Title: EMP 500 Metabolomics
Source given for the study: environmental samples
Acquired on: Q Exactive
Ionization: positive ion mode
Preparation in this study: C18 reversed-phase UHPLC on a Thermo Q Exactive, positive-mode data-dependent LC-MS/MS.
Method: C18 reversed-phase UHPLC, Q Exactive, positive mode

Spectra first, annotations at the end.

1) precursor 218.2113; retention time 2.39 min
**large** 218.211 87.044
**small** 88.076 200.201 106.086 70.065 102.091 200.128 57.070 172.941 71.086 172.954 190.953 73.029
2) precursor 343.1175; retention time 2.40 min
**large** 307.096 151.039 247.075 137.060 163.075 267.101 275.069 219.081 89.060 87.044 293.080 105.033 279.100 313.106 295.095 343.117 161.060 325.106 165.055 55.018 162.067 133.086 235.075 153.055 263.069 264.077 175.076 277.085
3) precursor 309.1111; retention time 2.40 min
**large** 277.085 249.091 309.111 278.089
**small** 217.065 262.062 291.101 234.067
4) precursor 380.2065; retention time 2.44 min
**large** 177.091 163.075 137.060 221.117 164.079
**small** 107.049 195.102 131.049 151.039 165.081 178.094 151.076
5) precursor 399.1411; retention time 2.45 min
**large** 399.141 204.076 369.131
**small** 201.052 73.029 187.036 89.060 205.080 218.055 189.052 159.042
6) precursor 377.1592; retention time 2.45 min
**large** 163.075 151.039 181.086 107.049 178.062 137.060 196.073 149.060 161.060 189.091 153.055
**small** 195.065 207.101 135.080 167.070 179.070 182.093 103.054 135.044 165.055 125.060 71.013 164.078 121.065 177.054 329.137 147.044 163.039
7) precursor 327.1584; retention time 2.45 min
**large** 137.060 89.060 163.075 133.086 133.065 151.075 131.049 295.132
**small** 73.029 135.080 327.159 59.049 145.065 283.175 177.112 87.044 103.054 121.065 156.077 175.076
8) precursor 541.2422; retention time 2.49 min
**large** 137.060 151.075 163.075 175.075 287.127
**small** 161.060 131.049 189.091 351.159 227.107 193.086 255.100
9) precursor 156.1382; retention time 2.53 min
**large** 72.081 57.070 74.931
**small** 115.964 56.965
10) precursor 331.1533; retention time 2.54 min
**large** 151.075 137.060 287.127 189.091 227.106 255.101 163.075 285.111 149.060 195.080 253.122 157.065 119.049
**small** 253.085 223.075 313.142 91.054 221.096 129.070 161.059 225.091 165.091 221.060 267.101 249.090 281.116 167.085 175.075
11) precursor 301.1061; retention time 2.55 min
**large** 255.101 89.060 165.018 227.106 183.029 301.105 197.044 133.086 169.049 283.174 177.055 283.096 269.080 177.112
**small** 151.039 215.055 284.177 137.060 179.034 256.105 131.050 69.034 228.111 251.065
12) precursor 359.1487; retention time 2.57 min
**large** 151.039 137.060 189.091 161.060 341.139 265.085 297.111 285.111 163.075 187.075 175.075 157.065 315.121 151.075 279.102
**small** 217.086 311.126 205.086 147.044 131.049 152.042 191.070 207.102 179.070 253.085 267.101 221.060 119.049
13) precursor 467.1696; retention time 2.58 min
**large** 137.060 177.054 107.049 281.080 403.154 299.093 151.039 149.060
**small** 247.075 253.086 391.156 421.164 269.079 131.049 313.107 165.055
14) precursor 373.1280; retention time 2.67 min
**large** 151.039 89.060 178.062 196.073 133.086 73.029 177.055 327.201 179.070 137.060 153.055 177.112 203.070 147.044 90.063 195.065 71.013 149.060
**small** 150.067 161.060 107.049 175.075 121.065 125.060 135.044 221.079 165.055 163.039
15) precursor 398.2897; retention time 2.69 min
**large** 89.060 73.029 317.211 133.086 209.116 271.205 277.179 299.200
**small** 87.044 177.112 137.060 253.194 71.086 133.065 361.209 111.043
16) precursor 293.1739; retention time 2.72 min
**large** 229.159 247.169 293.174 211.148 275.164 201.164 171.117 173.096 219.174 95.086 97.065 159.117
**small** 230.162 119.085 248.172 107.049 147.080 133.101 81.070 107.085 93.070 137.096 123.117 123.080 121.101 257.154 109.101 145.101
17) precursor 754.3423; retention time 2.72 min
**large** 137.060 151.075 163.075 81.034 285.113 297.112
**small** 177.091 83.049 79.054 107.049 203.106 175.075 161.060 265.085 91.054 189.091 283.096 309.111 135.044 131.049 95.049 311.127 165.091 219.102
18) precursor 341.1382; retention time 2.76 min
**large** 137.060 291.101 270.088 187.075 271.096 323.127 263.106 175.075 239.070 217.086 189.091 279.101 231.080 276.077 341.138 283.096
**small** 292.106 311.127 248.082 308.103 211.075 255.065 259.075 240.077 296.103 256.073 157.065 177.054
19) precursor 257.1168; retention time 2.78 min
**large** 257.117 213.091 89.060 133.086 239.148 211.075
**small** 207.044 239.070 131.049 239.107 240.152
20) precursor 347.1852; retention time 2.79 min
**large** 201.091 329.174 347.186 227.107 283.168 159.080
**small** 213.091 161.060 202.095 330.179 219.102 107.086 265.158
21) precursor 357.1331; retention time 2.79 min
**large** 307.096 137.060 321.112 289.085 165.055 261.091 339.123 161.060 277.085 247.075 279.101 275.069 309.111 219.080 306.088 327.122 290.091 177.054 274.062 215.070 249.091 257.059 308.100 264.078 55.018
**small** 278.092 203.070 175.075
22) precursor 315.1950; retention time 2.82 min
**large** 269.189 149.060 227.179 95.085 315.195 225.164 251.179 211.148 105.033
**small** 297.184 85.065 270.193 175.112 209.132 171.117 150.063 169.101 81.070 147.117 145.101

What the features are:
1 (218.2113): Ion formula C12H28NO2+; adduct and structure open.
Assigned peaks: m/z 57.070 C4H9+ | m/z 71.086 C5H11+ | m/z 73.029 C3H5O2+ | m/z 87.044 C4H7O2+ | m/z 200.201 C12H26NO+ (loss of H2O) | m/z 218.211 C12H28NO2+ precursor
2 (343.1175): Ion formula C19H19O6+; adduct and structure open.
Assigned peaks: m/z 55.018 C3H3O+ | m/z 87.044 C4H7O2+ | m/z 89.060 C4H9O2+ | m/z 105.033 C7H5O+ | m/z 137.060 C8H9O2+ | m/z 151.039 C8H7O3+ | m/z 153.055 C8H9O3+ | m/z 161.060 C10H9O2+ | m/z 162.067 C10H10O2+• | m/z 163.075 C10H11O2+ | m/z 165.055 C9H9O3+ | m/z 175.076 C11H11O2+ | m/z 219.081 C16H11O+ | m/z 235.075 C16H11O2+ | m/z 247.075 C17H11O2+ (loss of C2H8O4) | m/z 264.077 C17H12O3+• | m/z 267.101 C17H15O3+ (loss of C2H4O3) | m/z 275.069 C18H11O3+ (loss of CH8O3) | m/z 277.085 C18H13O3+ (loss of CH6O3) | m/z 279.100 C18H15O3+ (loss of CH2O2 + H2O) | m/z 293.080 C18H13O4+ (loss of CH6O2) | m/z 295.095 C18H15O4+ (loss of CH4O2) | m/z 307.096 C19H15O4+ (loss of 2 H2O) | m/z 313.106 C18H17O5+ (loss of CH2O) | m/z 325.106 C19H17O5+ (loss of H2O) | m/z 343.117 C19H19O6+ precursor
3 (309.1111): C19H17O4+; most likely C19H16O4 as [M+H]+. No structure assigned.
Assigned peaks: m/z 217.065 C16H9O+ (loss of C3H8O3) | m/z 249.091 C17H13O2+ (loss of C2H4O2) | m/z 277.085 C18H13O3+ (loss of CH4O) | m/z 291.101 C19H15O3+ (loss of H2O) | m/z 309.111 C19H17O4+ precursor
4 (380.2065): C20H30NO6+; most likely C20H26O6 as [M+NH4]+. No structure assigned.
Assigned peaks: m/z 107.049 C7H7O+ | m/z 131.049 C9H7O+ | m/z 137.060 C8H9O2+ | m/z 151.039 C8H7O3+ | m/z 151.076 C9H11O2+ | m/z 163.075 C10H11O2+ | m/z 177.091 C11H13O2+ | m/z 195.102 C11H15O3+ | m/z 221.117 C13H17O3+
5 (399.1411): C20H24NaO7+; most likely C20H24O7 as [M+Na]+. No structure assigned.
Structure candidates for C20H24O7 [M+Na]+, most likely first: COc1cc(C(=O)C(CO)Oc2ccc(CCCO)cc2OC)ccc1O (in silico), p=21% | not listed, p=79%
Assigned peaks: m/z 73.029 C3H5O2+ | m/z 89.060 C4H9O2+ | m/z 159.042 C8H8NaO2+ | m/z 187.036 C9H8NaO3+ | m/z 189.052 C9H10NaO3+ | m/z 201.052 C10H10NaO3+ | m/z 204.076 C10H13NaO3+• | m/z 369.131 C19H22NaO6+ (loss of CH2O) | m/z 399.141 C20H24NaO7+ precursor
6 (377.1592): Ion formula C20H25O7+; adduct and structure open.
Assigned peaks: m/z 71.013 C3H3O2+ | m/z 103.054 C8H7+ | m/z 107.049 C7H7O+ | m/z 121.065 C8H9O+ | m/z 125.060 C7H9O2+ | m/z 135.044 C8H7O2+ | m/z 135.080 C9H11O+ | m/z 137.060 C8H9O2+ | m/z 147.044 C9H7O2+ | m/z 149.060 C9H9O2+ | m/z 151.039 C8H7O3+ | m/z 153.055 C8H9O3+ | m/z 161.060 C10H9O2+ | m/z 163.039 C9H7O3+ | m/z 163.075 C10H11O2+ | m/z 165.055 C9H9O3+ | m/z 167.070 C9H11O3+ | m/z 177.054 C10H9O3+ | m/z 178.062 C10H10O3+• | m/z 179.070 C10H11O3+ | m/z 181.086 C10H13O3+ | m/z 189.091 C12H13O2+ | m/z 195.065 C10H11O4+ | m/z 196.073 C10H12O4+• | m/z 207.101 C12H15O3+ | m/z 329.137 C19H21O5+ (loss of CH4O2)
7 (327.1584): Ion formula C20H23O4+; adduct and structure open.
Assigned peaks: m/z 59.049 C3H7O+ | m/z 73.029 C3H5O2+ | m/z 87.044 C4H7O2+ | m/z 103.054 C8H7+ | m/z 121.065 C8H9O+ | m/z 131.049 C9H7O+ | m/z 133.065 C9H9O+ | m/z 135.080 C9H11O+ | m/z 137.060 C8H9O2+ | m/z 145.065 C10H9O+ | m/z 151.075 C9H11O2+ | m/z 163.075 C10H11O2+ | m/z 175.076 C11H11O2+ | m/z 295.132 C19H19O3+ (loss of CH4O) | m/z 327.159 C20H23O4+ precursor
8 (541.2422): C30H37O9+; most likely C30H36O9 as [M+H]+. No structure assigned.
Assigned peaks: m/z 131.049 C9H7O+ | m/z 137.060 C8H9O2+ | m/z 151.075 C9H11O2+ | m/z 161.060 C10H9O2+ | m/z 163.075 C10H11O2+ | m/z 175.075 C11H11O2+ | m/z 189.091 C12H13O2+ | m/z 193.086 C11H13O3+ | m/z 227.107 C15H15O2+ | m/z 287.127 C17H19O4+ | m/z 351.159 C22H23O4+
9 (156.1382): Ion formula C9H18NO+; adduct and structure open.
Assigned peaks: m/z 57.070 C4H9+ (loss of C5H9NO) | m/z 72.081 C4H10N+ (loss of C5H8O)
10 (331.1533): Ion formula C19H23O5+; adduct and structure open.
Assigned peaks: m/z 91.054 C7H7+ | m/z 119.049 C8H7O+ | m/z 129.070 C10H9+ | m/z 137.060 C8H9O2+ | m/z 149.060 C9H9O2+ | m/z 151.075 C9H11O2+ | m/z 157.065 C11H9O+ | m/z 161.059 C10H9O2+ | m/z 163.075 C10H11O2+ | m/z 165.091 C10H13O2+ | m/z 167.085 C13H11+ | m/z 175.075 C11H11O2+ | m/z 189.091 C12H13O2+ | m/z 195.080 C14H11O+ | m/z 221.096 C16H13O+ | m/z 225.091 C15H13O2+ | m/z 227.106 C15H15O2+ | m/z 249.090 C17H13O2+ (loss of C2H10O3) | m/z 253.085 C16H13O3+ (loss of C3H10O2) | m/z 253.122 C17H17O2+ (loss of C2H6O3) | m/z 255.101 C16H15O3+ (loss of C3H8O2) | m/z 267.101 C17H15O3+ (loss of C2H8O2) | m/z 281.116 C18H17O3+ (loss of CH6O2) | m/z 285.111 C17H17O4+ (loss of C2H6O) | m/z 287.127 C17H19O4+ (loss of C2H4O)
11 (301.1061): C17H17O5+; most likely C17H16O5 as [M+H]+. No structure assigned.
Assigned peaks: m/z 69.034 C4H5O+ | m/z 131.050 C9H7O+ | m/z 137.060 C8H9O2+ | m/z 151.039 C8H7O3+ | m/z 165.018 C8H5O4+ | m/z 169.049 C8H9O4+ | m/z 177.055 C10H9O3+ | m/z 179.034 C9H7O4+ | m/z 183.029 C8H7O5+ | m/z 197.044 C9H9O5+ | m/z 227.106 C15H15O2+ (loss of C2H2O3) | m/z 255.101 C16H15O3+ (loss of CH2O2) | m/z 269.080 C16H13O4+ (loss of CH4O) | m/z 283.096 C17H15O4+ (loss of H2O) | m/z 301.105 C17H17O5+ precursor
12 (359.1487): C20H23O6+; most likely C20H22O6 as [M+H]+. No structure assigned.
Structure candidates for C20H22O6 [M+H]+, most likely first: COc1cc(C(=O)C2COC(c3ccc(O)c(OC)c3)C2C)ccc1O, p=4% | COc1cc(CC2COCC2C(=O)c2ccc(O)c(OC)c2)ccc1O, p=4% | pinoresinol, COc1cc(C2OCC3C(c4ccc(O)c(OC)c4)OCC23)ccc1O, p=3% | not listed, p=89%
Assigned peaks: m/z 119.049 C8H7O+ | m/z 131.049 C9H7O+ | m/z 137.060 C8H9O2+ | m/z 147.044 C9H7O2+ | m/z 151.039 C8H7O3+ | m/z 151.075 C9H11O2+ | m/z 157.065 C11H9O+ | m/z 161.060 C10H9O2+ | m/z 163.075 C10H11O2+ | m/z 175.075 C11H11O2+ | m/z 179.070 C10H11O3+ | m/z 187.075 C12H11O2+ | m/z 189.091 C12H13O2+ | m/z 191.070 C11H11O3+ | m/z 205.086 C12H13O3+ | m/z 207.102 C12H15O3+ | m/z 217.086 C13H13O3+ | m/z 253.085 C16H13O3+ | m/z 265.085 C17H13O3+ (loss of C3H10O3) | m/z 267.101 C17H15O3+ (loss of C3H8O3) | m/z 279.102 C18H15O3+ (loss of C2H8O3) | m/z 285.111 C17H17O4+ (loss of C3H6O2) | m/z 297.111 C18H17O4+ (loss of C2H6O2) | m/z 341.139 C20H21O5+ (loss of H2O)
13 (467.1696): Ion formula C26H27O8+; adduct and structure open.
Assigned peaks: m/z 107.049 C7H7O+ | m/z 131.049 C9H7O+ | m/z 137.060 C8H9O2+ | m/z 149.060 C9H9O2+ | m/z 151.039 C8H7O3+ | m/z 165.055 C9H9O3+ | m/z 177.054 C10H9O3+ | m/z 247.075 C17H11O2+ | m/z 253.086 C16H13O3+ | m/z 281.080 C17H13O4+ | m/z 313.107 C18H17O5+ | m/z 403.154 C25H23O5+ (loss of CH2O2 + H2O) | m/z 421.164 C25H25O6+ (loss of CH2O2)
14 (373.1280): Ion formula C20H21O7+; adduct and structure open. Possibly formed in the source.
Assigned peaks: m/z 71.013 C3H3O2+ | m/z 73.029 C3H5O2+ | m/z 89.060 C4H9O2+ | m/z 107.049 C7H7O+ | m/z 121.065 C8H9O+ | m/z 125.060 C7H9O2+ | m/z 133.086 C6H13O3+ | m/z 135.044 C8H7O2+ | m/z 137.060 C8H9O2+ | m/z 147.044 C9H7O2+ | m/z 149.060 C9H9O2+ | m/z 151.039 C8H7O3+ | m/z 153.055 C8H9O3+ | m/z 161.060 C10H9O2+ | m/z 163.039 C9H7O3+ | m/z 165.055 C9H9O3+ | m/z 175.075 C11H11O2+ | m/z 177.055 C10H9O3+ | m/z 178.062 C10H10O3+• | m/z 179.070 C10H11O3+ | m/z 195.065 C10H11O4+ | m/z 196.073 C10H12O4+• | m/z 203.070 C12H11O3+
15 (398.2897): C22H40NO5+; most likely C22H36O5 as [M+NH4]+. No structure assigned.
Assigned peaks: m/z 71.086 C5H11+ | m/z 73.029 C3H5O2+ | m/z 87.044 C4H7O2+ | m/z 111.043 C6H7O2+ | m/z 133.065 C9H9O+ | m/z 137.060 C8H9O2+ | m/z 209.116 C12H17O3+ | m/z 253.194 C19H25+ | m/z 271.205 C19H27O+ | m/z 299.200 C20H27O2+ (loss of C2H13NO3) | m/z 317.211 C20H29O3+ (loss of C2H11NO2)
16 (293.1739): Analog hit: a known compound | CC(C(=O)O)=C1CCC2(C)CCC(O)C(C)C2C1=O | [M+H]+ | delta +26.0157 | +C2H2. That gives C17H24O4 ([M+H]+). The scaffold is a hypothesis.
Assigned peaks: m/z 81.070 C6H9+ | m/z 93.070 C7H9+ | m/z 95.086 C7H11+ | m/z 97.065 C6H9O+ | m/z 107.085 C8H11+ | m/z 109.101 C8H13+ | m/z 119.085 C9H11+ | m/z 121.101 C9H13+ | m/z 123.080 C8H11O+ | m/z 133.101 C10H13+ | m/z 137.096 C9H13O+ | m/z 145.101 C11H13+ | m/z 147.080 C10H11O+ | m/z 159.117 C12H15+ | m/z 171.117 C13H15+ | m/z 173.096 C12H13O+ | m/z 201.164 C15H21+ (loss of C2H4O4) | m/z 211.148 C16H19+ (loss of CH6O4) | m/z 219.174 C15H23O+ (loss of C2H2O3) | m/z 229.159 C16H21O+ (loss of CH2O2 + H2O) | m/z 247.169 C16H23O2+ (loss of CH2O2) | m/z 257.154 C17H21O2+ (loss of 2 H2O) | m/z 275.164 C17H23O3+ (loss of H2O) | m/z 293.174 C17H25O4+ precursor
17 (754.3423): C40H52NO13+; most likely C40H48O13 as [M+NH4]+. No structure assigned.
Assigned peaks: m/z 79.054 C6H7+ | m/z 81.034 C5H5O+ | m/z 83.049 C5H7O+ | m/z 91.054 C7H7+ | m/z 95.049 C6H7O+ | m/z 107.049 C7H7O+ | m/z 131.049 C9H7O+ | m/z 135.044 C8H7O2+ | m/z 137.060 C8H9O2+ | m/z 151.075 C9H11O2+ | m/z 161.060 C10H9O2+ | m/z 163.075 C10H11O2+ | m/z 165.091 C10H13O2+ | m/z 175.075 C11H11O2+ | m/z 177.091 C11H13O2+ | m/z 189.091 C12H13O2+ | m/z 203.106 C13H15O2+ | m/z 219.102 C13H15O3+ | m/z 265.085 C17H13O3+ | m/z 283.096 C17H15O4+ | m/z 285.113 C17H17O4+ | m/z 297.112 C18H17O4+ | m/z 309.111 C19H17O4+ | m/z 311.127 C19H19O4+
18 (341.1382): Ion formula C20H21O5+; adduct and structure open.
Assigned peaks: m/z 137.060 C8H9O2+ | m/z 157.065 C11H9O+ | m/z 175.075 C11H11O2+ | m/z 177.054 C10H9O3+ | m/z 187.075 C12H11O2+ | m/z 189.091 C12H13O2+ | m/z 211.075 C14H11O2+ | m/z 217.086 C13H13O3+ | m/z 231.080 C17H11O+ | m/z 239.070 C15H11O3+ | m/z 255.065 C15H11O4+ (loss of C5H10O) | m/z 259.075 C18H11O2+ (loss of C2H10O3) | m/z 263.106 C18H15O2+ (loss of C2H6O3) | m/z 270.088 C16H14O4+• | m/z 271.096 C16H15O4+ (loss of C4H6O) | m/z 276.077 C18H12O3+• | m/z 279.101 C18H15O3+ (loss of C2H6O2) | m/z 283.096 C17H15O4+ (loss of C3H6O) | m/z 291.101 C19H15O3+ (loss of CH6O2) | m/z 311.127 C19H19O4+ (loss of CH2O) | m/z 323.127 C20H19O4+ (loss of H2O) | m/z 341.138 C20H21O5+ precursor
19 (257.1168): Ion formula C16H17O3+; adduct and structure open.
Assigned peaks: m/z 131.049 C9H7O+ | m/z 211.075 C14H11O2+ (loss of C2H6O) | m/z 213.091 C14H13O2+ (loss of C2H4O) | m/z 239.107 C16H15O2+ (loss of H2O) | m/z 257.117 C16H17O3+ precursor
20 (347.1852): Ion formula C20H27O5+; adduct and structure open.
Assigned peaks: m/z 107.086 C8H11+ | m/z 159.080 C11H11O+ | m/z 161.060 C10H9O2+ | m/z 201.091 C13H13O2+ | m/z 213.091 C14H13O2+ | m/z 219.102 C13H15O3+ | m/z 227.107 C15H15O2+ | m/z 265.158 C19H21O+ (loss of CH6O4) | m/z 283.168 C19H23O2+ (loss of CH2O2 + H2O) | m/z 329.174 C20H25O4+ (loss of H2O) | m/z 347.186 C20H27O5+ precursor
21 (357.1331): Ion formula C20H21O6+; adduct and structure open.
Assigned peaks: m/z 55.018 C3H3O+ | m/z 137.060 C8H9O2+ | m/z 161.060 C10H9O2+ | m/z 165.055 C9H9O3+ | m/z 175.075 C11H11O2+ | m/z 177.054 C10H9O3+ | m/z 203.070 C12H11O3+ | m/z 215.070 C13H11O3+ | m/z 219.080 C16H11O+ | m/z 247.075 C17H11O2+ | m/z 249.091 C17H13O2+ | m/z 261.091 C18H13O2+ (loss of C2H8O4) | m/z 264.078 C17H12O3+• | m/z 274.062 C18H10O3+• | m/z 275.069 C18H11O3+ (loss of C2H10O3) | m/z 277.085 C18H13O3+ (loss of C2H8O3) | m/z 279.101 C18H15O3+ (loss of C2H6O3) | m/z 289.085 C19H13O3+ (loss of CH8O3) | m/z 306.088 C19H14O4+• | m/z 307.096 C19H15O4+ (loss of CH6O2) | m/z 309.111 C19H17O4+ (loss of CH4O2) | m/z 321.112 C20H17O4+ (loss of 2 H2O) | m/z 327.122 C19H19O5+ (loss of CH2O) | m/z 339.123 C20H19O5+ (loss of H2O)
22 (315.1950): Ion formula C20H27O3+; adduct and structure open.
Assigned peaks: m/z 81.070 C6H9+ | m/z 85.065 C5H9O+ | m/z 95.085 C7H11+ | m/z 105.033 C7H5O+ | m/z 145.101 C11H13+ | m/z 147.117 C11H15+ | m/z 149.060 C9H9O2+ | m/z 169.101 C13H13+ | m/z 171.117 C13H15+ | m/z 175.112 C12H15O+ | m/z 209.132 C16H17+ | m/z 211.148 C16H19+ | m/z 225.164 C17H21+ (loss of C3H6O3) | m/z 227.179 C17H23+ (loss of C3H4O3) | m/z 251.179 C19H23+ (loss of CH2O2 + H2O) | m/z 269.189 C19H25O+ (loss of CH2O2) | m/z 297.184 C20H25O2+ (loss of H2O) | m/z 315.195 C20H27O3+ precursor
